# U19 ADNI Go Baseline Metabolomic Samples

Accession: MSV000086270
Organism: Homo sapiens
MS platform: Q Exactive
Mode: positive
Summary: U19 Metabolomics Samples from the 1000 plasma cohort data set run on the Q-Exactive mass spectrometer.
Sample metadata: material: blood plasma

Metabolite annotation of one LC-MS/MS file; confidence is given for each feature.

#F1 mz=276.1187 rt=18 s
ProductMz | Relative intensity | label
80.9484 | 5 | 
84.0449 | 34 | C4H6NO+
101.0713 | 6 | C4H9N2O+
130.0499 | 100 | C5H8NO3+
131.0532 | 5 | 
147.0763 | 59 | C5H11N2O3+
162.0498 | 15 | 
241.0812 | 4 | C10H13N2O5+ (H2O + NH3 lost)
242.0654 | 3 | 
276.1192 | 9 | precursor
Interpretation: [M+H]+, C10H17N3O6, N=C(O)CCC(N=C(O)CCC(N)C(=O)O)C(=O)O, gamma-Glutamylglutamine [level 2] Could also be Glu-Gln (NC(=O)CCC(NC(=O)C(N)CCC(=O)O)C(=O)O). Class: Carboxylic acids and derivatives.

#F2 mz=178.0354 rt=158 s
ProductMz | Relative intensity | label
52.9652 | 6 | 
55.0550 | 17 | C4H7+
69.0454 | 7 | 
71.9909 | 17 | C2H2NS+
81.9243 | 5 | 
88.0219 | 29 | C3H6NS+ (C3H6OS lost)
91.0548 | 6 | 
113.9640 | 7 | 
114.0374 | 100 | C5H8NS+ (CH4OS lost)
115.0408 | 8 | 
128.9509 | 16 | 
131.9742 | 20 | 
132.9693 | 13 | 
171.7891 | 6 | 
Interpretation: The ion is C6H12NOS2+. Possibly formed in the source.

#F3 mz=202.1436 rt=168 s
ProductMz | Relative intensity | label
105.0701 | 5 | C8H9+ (C2H11NO3 lost)
107.0859 | 21 | C8H11+ (C2H9NO3 lost)
121.1011 | 8 | C9H13+ (CH7NO3 lost)
125.0962 | 12 | C8H13O+ (C2H7NO2 lost)
131.0856 | 15 | C10H11+ (H9NO3 lost)
131.9747 | 6 | 
132.9695 | 24 | 
148.0755 | 6 | 
149.0961 | 80 | C10H13O+ (2 H2O + NH3 lost)
150.9800 | 7 | 
160.9641 | 7 | 
167.1066 | 100 | C10H15O2+ (H2O + NH3 lost)
168.1097 | 8 | 
185.1171 | 19 | C10H17O3+ (NH3 lost)
Interpretation: C10H20NO3+; most likely C10H16O3 as [M+NH4]+. No structure assigned. Class: Lactones.
Structure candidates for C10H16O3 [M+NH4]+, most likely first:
  0.17 CC(=O)CCCCC1CCC(=O)O1 (in silico)
  0.03 CC(=O)CCC1CC(=O)OC1(C)C
  0.03 6,6-dimethyl-5-(2-oxopropyl)oxan-2-one, CC(=O)CC1CCC(=O)OC1(C)C
  0.77 none of these

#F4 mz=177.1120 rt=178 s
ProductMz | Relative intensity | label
55.9351 | 3 | 
57.0706 | 7 | C4H9+
59.0499 | 3 | 
72.9377 | 3 | 
75.0447 | 4 | C3H7O2+
88.0221 | 14 | 
103.0393 | 100 | C4H7O3+ (C4H10O lost)
104.0426 | 5 | 
121.0498 | 5 | C4H9O4+ (C4H8 lost)
121.1012 | 5 | 
128.9507 | 13 | 
131.9743 | 8 | 
146.9614 | 4 | 
Interpretation: C8H17O4+; most likely C8H16O4 as [M+H]+. No structure assigned.
Structure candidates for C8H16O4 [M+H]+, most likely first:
  0.11 (2-butoxyethoxy)acetic acid, CCCCOCCOCC(=O)O
  0.10 butyl 2-(2-hydroxyethoxy)acetate, CCCCOC(=O)COCCO
  0.79 none of these
